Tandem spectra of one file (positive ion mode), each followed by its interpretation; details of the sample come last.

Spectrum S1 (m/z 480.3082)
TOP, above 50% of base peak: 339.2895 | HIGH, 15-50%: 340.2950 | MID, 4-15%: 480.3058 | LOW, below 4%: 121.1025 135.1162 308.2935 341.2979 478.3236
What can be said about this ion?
Level 3: LPE 18:1 | C23H46NO7P | [M+H]+. Elutes at 4.5 min.
Annotated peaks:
480.3058 = C23H47NO7P+ (precursor)
339.2895 = C21H39O3+ (loss of C2H8NO4P)

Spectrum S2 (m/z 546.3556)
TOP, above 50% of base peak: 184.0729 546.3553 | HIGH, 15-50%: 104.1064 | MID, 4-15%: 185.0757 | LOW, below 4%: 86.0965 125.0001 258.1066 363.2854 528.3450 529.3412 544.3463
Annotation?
Fragments are those of a lysophosphatidylcholine. Mass fits LPC 20:3, C28H52NO7P, as [M+H]+. Elutes at 4.5 min.
Annotated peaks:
546.3553 = C28H53NO7P+ (precursor)
528.3450 = C28H51NO6P+ (loss of H2O)
184.0729 = C5H15NO4P+
125.0001 = C2H6O4P+
104.1064 = C5H14NO+
86.0965 = C5H12N+

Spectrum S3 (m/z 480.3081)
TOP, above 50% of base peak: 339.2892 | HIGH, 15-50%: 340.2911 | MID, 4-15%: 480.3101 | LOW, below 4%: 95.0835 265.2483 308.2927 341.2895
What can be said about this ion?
LPE 18:1, C23H46NO7P, [M+H]+; lysophosphatidylethanolamine by its class-specific fragments. Elutes at 4.5 min.
Annotated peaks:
480.3101 = C23H47NO7P+ (precursor)
339.2892 = C21H39O3+ (loss of C2H8NO4P)

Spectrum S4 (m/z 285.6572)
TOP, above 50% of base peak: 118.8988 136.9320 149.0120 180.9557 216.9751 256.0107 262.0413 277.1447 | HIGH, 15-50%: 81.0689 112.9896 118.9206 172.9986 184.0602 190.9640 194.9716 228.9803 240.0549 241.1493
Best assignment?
No confident match or formula. Elutes at 4.5 min.

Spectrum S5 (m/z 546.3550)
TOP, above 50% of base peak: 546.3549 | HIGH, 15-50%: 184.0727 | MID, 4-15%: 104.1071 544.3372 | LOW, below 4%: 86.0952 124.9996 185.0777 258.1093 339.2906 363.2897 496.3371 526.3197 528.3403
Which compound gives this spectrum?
LPC 20:3, C28H52NO7P, [M+H]+; lysophosphatidylcholine by its class-specific fragments. Elutes at 4.5 min.
Annotated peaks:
546.3549 = C28H53NO7P+ (precursor)
528.3403 = C28H51NO6P+ (loss of H2O)
184.0727 = C5H15NO4P+
124.9996 = C2H6O4P+
104.1071 = C5H14NO+
86.0952 = C5H12N+

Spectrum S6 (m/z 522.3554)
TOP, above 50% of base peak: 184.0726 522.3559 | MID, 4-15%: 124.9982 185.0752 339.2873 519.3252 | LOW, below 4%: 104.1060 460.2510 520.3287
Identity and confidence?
Level 3: LPC 18:1 | C26H52NO7P | [M+H]+. Elutes at 4.5 min.
Annotated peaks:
522.3559 = C26H53NO7P+ (precursor)
339.2873 = C21H39O3+ (loss of C5H14NO4P)
184.0726 = C5H15NO4P+

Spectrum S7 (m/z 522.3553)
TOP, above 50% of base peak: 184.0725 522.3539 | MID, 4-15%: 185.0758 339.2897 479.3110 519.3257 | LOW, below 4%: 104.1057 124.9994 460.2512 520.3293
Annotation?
Lipid: LPC 18:1 (C26H52NO7P, [M+H]+). Elutes at 4.6 min.
Annotated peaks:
522.3539 = C26H53NO7P+ (precursor)
479.3110 = C24H48O7P+ (loss of C2H5N)
184.0725 = C5H15NO4P+

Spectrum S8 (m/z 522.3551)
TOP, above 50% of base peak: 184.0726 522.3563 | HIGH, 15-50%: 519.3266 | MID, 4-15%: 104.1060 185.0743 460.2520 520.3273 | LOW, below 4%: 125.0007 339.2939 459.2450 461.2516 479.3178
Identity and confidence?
Level 3: LPC 18:1 | C26H52NO7P | [M+H]+. Elutes at 4.6 min.
Annotated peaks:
522.3563 = C26H53NO7P+ (precursor)
184.0726 = C5H15NO4P+
104.1060 = C5H14NO+

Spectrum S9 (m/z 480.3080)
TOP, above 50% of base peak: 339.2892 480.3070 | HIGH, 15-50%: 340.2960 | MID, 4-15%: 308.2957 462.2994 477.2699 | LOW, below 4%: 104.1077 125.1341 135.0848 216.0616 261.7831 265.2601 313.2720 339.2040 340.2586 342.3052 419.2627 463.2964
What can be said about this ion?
Lipid: LPE 18:1 (C23H46NO7P, [M+H]+). Elutes at 4.6 min.
Annotated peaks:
480.3070 = C23H47NO7P+ (precursor)
339.2892 = C21H39O3+ (loss of C2H8NO4P)

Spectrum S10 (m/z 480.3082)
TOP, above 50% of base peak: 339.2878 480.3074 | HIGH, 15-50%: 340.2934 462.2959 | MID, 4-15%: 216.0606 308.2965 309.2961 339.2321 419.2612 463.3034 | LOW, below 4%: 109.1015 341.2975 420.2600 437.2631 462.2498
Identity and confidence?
Lipid: LPE 18:1 (C23H46NO7P, [M+H]+). Elutes at 4.6 min.
Annotated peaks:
480.3074 = C23H47NO7P+ (precursor)
462.2959 = C23H45NO6P+ (loss of H2O)
339.2878 = C21H39O3+ (loss of C2H8NO4P)

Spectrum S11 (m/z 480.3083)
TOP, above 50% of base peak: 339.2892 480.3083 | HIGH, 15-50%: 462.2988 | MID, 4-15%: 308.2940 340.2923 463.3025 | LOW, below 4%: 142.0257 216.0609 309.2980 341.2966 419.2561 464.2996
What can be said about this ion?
[M+H]+ of LPE 18:1, C23H46NO7P (rule-based lipid annotation). Elutes at 4.6 min.
Annotated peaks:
480.3083 = C23H47NO7P+ (precursor)
419.2561 = C21H40O6P+ (loss of C2H7NO)
339.2892 = C21H39O3+ (loss of C2H8NO4P)
308.2940 = C20H38NO+ (loss of C3H9O6P)
216.0609 = C5H15NO6P+

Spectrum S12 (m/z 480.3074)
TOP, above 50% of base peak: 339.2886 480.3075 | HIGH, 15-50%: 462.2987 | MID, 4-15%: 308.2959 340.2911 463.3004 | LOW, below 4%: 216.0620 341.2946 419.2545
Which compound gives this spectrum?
Lipid: LPE 18:1 (C23H46NO7P, [M+H]+). Elutes at 4.6 min.
Annotated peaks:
480.3075 = C23H47NO7P+ (precursor)
419.2545 = C21H40O6P+ (loss of C2H7NO)
339.2886 = C21H39O3+ (loss of C2H8NO4P)
216.0620 = C5H15NO6P+

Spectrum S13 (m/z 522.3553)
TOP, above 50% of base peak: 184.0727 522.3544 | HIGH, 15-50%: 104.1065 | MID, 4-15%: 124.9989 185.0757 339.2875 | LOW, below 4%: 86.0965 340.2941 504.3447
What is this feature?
Level 3: LPC 18:1 | C26H52NO7P | [M+H]+. Elutes at 4.7 min.
Annotated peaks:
522.3544 = C26H53NO7P+ (precursor)
504.3447 = C26H51NO6P+ (loss of H2O)
339.2875 = C21H39O3+ (loss of C5H14NO4P)
184.0727 = C5H15NO4P+
124.9989 = C2H6O4P+
104.1065 = C5H14NO+

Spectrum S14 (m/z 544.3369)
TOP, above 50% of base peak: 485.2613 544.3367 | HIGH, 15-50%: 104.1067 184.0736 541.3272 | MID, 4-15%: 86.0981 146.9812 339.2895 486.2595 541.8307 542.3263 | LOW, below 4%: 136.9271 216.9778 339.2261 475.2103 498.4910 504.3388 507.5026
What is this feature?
Ion C26H52NNaO7P+, likely [M+Na]+ of C26H52NO7P; structure open. Likely class: Glycerophospholipids. Elutes at 4.7 min.
Annotated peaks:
544.3367 = C26H52NNaO7P+ (precursor)
486.2595 = C22H42NNaO7P+ (loss of C4H10)
485.2613 = C23H43NaO7P+ (loss of C3H9N)
339.2895 = C21H39O3+
339.2261 = C16H36O5P+
184.0736 = C5H15NO4P+
146.9812 = C2H5NaO4P+
104.1067 = C5H14NO+

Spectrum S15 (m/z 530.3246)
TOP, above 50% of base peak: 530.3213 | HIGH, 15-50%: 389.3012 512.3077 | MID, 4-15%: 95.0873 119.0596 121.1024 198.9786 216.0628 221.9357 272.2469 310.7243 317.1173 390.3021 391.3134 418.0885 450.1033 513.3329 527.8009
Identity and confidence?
[M+H]+ of LPE 22:4, C27H48NO7P (rule-based lipid annotation). Elutes at 4.8 min.
Annotated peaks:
530.3213 = C27H49NO7P+ (precursor)
389.3012 = C25H41O3+ (loss of C2H8NO4P)
216.0628 = C5H15NO6P+
198.9786 = C7H4O5P+

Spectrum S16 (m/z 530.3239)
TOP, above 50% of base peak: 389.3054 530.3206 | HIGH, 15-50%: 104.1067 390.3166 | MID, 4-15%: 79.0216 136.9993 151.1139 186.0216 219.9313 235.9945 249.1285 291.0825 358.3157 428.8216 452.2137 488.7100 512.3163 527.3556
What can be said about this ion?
[M+H]+ of LPE 22:4, C27H48NO7P (rule-based lipid annotation). The chain is known only by its carbons and double bonds. Elutes at 4.8 min.
Annotated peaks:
530.3206 = C27H49NO7P+ (precursor)
389.3054 = C25H41O3+ (loss of C2H8NO4P)
235.9945 = C6H7NO7P+
136.9993 = C3H6O4P+

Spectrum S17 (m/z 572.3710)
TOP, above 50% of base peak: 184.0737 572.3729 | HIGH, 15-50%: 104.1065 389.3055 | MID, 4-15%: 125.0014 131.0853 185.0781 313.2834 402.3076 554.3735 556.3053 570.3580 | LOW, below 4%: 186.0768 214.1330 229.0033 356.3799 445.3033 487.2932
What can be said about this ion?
[M+H]+ of LPC 22:4, C30H54NO7P (rule-based lipid annotation). Elutes at 4.9 min.
Annotated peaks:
572.3729 = C30H55NO7P+ (precursor)
487.2932 = C29H44O4P+ (loss of CH11NO3)
445.3033 = C24H46O5P+ (loss of C6H9NO2)
184.0737 = C12H10NO+
131.0853 = C10H11+
104.1065 = C5H14NO+

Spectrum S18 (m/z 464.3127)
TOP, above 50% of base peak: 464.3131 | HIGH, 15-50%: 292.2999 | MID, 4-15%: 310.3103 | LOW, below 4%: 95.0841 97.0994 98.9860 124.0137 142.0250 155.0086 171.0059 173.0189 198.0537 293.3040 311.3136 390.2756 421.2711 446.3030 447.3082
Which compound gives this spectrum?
C23H46NO6P, [M+H]+: LPE O-18:2 or an isomer (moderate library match). Class: ether lysophosphatidylethanolamine. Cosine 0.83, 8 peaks. Elutes at 4.9 min.
Annotated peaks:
464.3131 = C23H47NO6P+ (precursor)
446.3030 = C23H45NO5P+ (loss of H2O)
390.2756 = C20H41NO4P+ (loss of C3H6O2)
310.3103 = C20H40NO+ (loss of C3H7O5P)
292.2999 = C20H38N+ (loss of C3H9O6P)

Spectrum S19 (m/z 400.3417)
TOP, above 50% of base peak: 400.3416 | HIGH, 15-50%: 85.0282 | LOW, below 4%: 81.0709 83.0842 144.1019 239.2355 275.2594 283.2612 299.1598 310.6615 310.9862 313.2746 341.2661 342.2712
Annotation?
Fragments are those of a acylcarnitine. Mass fits CAR 16:0, C23H45NO4, as [M+H]+. Elutes at 4.9 min.
Annotated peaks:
400.3416 = C23H46NO4+ (precursor)
341.2661 = C20H37O4+ (loss of C3H9N)
239.2355 = C16H31O+ (loss of C7H15NO3)
144.1019 = C7H14NO2+
85.0282 = C4H5O2+

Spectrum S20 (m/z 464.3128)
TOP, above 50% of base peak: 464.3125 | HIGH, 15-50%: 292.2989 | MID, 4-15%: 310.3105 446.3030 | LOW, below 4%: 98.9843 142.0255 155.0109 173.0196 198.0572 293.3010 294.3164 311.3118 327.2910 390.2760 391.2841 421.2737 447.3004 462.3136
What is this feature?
C23H46NO6P, [M+H]+: LPE O-18:2 or an isomer (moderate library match). (ether lysophosphatidylethanolamine). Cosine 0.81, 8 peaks. Elutes at 4.9 min.
Annotated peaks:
464.3125 = C23H47NO6P+ (precursor)
446.3030 = C23H45NO5P+ (loss of H2O)
390.2760 = C20H41NO4P+ (loss of C3H6O2)
310.3105 = C20H40NO+ (loss of C3H7O5P)
292.2989 = C20H38N+ (loss of C3H9O6P)
173.0196 = C3H10O6P+

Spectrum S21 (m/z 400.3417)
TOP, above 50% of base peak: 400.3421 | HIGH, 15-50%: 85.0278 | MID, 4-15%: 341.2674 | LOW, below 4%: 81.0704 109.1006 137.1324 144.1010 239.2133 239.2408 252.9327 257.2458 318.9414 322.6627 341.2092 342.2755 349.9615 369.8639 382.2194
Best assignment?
CAR 16:0, C23H45NO4, [M+H]+; acylcarnitine by its class-specific fragments. Elutes at 4.9 min.
Annotated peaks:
400.3421 = C23H46NO4+ (precursor)
341.2674 = C20H37O4+ (loss of C3H9N)
144.1010 = C7H14NO2+
85.0278 = C4H5O2+

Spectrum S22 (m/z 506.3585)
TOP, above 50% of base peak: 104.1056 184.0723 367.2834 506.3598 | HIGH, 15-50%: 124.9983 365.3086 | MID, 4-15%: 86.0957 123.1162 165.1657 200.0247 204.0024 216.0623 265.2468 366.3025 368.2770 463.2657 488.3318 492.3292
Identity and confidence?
Ion C26H53NO6P+, likely [M+H]+ of C26H52NO6P; structure open. Likely class: Glycerophospholipids. Elutes at 5.0 min.
Annotated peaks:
216.0623 = C5H15NO6P+
184.0723 = C5H15NO4P+
124.9983 = C2H6O4P+
123.1162 = C9H15+
104.1056 = C5H14NO+
86.0957 = C5H12N+

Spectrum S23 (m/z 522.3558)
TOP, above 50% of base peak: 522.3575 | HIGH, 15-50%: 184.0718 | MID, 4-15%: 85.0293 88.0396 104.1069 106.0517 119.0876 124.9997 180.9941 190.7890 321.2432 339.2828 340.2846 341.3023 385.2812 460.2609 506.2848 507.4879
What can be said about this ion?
lysophosphatidylcholine; LPC 18:1; C26H52NO7P; [M+H]+. Elutes at 5.0 min.
Annotated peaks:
522.3575 = C26H53NO7P+ (precursor)
341.3023 = C21H41O3+ (loss of C5H12NO4P)
340.2846 = C20H38NO3+ (loss of C6H15O4P)
184.0718 = C5H15NO4P+
124.9997 = C2H6O4P+
104.1069 = C5H14NO+
88.0396 = C3H6NO2+

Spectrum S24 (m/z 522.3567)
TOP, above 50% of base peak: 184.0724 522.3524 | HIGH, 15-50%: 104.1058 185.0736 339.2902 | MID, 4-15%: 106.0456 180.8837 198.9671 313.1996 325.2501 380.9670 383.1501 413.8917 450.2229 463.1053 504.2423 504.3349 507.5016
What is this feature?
Level 3: LPC 18:1 | C26H52NO7P | [M+H]+. Elutes at 5.1 min.
Annotated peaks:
522.3524 = C26H53NO7P+ (precursor)
339.2902 = C24H37N+•
184.0724 = C5H15NO4P+
104.1058 = C5H14NO+

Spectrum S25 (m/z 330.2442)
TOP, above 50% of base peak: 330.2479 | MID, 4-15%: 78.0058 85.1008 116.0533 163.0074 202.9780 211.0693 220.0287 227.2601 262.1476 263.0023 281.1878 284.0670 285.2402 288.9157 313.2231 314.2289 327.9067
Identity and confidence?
Unknown. Elutes at 5.1 min.

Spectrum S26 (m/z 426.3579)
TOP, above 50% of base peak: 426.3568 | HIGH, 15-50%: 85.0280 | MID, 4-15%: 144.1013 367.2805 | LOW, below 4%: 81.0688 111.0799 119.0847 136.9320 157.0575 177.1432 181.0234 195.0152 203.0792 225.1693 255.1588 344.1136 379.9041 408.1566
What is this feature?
[M+H]+ of CAR 18:1, C25H47NO4 (rule-based lipid annotation). Elutes at 5.1 min.
Annotated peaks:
426.3568 = C25H48NO4+ (precursor)
367.2805 = C22H39O4+ (loss of C3H9N)
255.1588 = C14H23O4+ (loss of C11H25N)
144.1013 = C7H14NO2+
119.0847 = C9H11+
111.0799 = C7H11O+
85.0280 = C4H5O2+
81.0688 = C6H9+

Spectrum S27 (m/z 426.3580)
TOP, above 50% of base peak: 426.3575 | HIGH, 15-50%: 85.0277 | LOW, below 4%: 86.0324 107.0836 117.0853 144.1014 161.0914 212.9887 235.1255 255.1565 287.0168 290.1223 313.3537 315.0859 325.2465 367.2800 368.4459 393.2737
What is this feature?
Lipid: CAR 18:1 (C25H47NO4, [M+H]+). Elutes at 5.1 min.
Annotated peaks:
426.3575 = C25H48NO4+ (precursor)
255.1565 = C14H23O4+ (loss of C11H25N)
144.1014 = C7H14NO2+
85.0277 = C4H5O2+

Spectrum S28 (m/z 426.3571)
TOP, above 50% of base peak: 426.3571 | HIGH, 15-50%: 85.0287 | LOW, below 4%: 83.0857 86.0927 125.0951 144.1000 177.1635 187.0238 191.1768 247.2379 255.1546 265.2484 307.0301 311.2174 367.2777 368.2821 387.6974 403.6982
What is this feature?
Ion formula C25H48NO4+; adduct and structure open. Likely class: Fatty Acyls. Elutes at 5.2 min.
Annotated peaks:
426.3571 = C25H48NO4+ (precursor)
177.1635 = C13H21+
125.0951 = C8H13O+
85.0287 = C4H5O2+
83.0857 = C6H11+

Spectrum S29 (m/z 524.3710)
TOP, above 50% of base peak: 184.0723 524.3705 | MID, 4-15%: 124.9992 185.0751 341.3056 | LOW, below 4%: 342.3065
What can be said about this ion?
Ion formula C26H55NO7P+; adduct and structure open. Likely class: Glycerophospholipids. Elutes at 5.2 min.
Annotated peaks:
524.3705 = C26H55NO7P+ (precursor)
341.3056 = C24H39N+•
184.0723 = C5H15NO4P+
124.9992 = C2H6O4P+

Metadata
Species: Mus musculus
Instrument: maXis
Data set: CalTech murine model autism study
MassIVE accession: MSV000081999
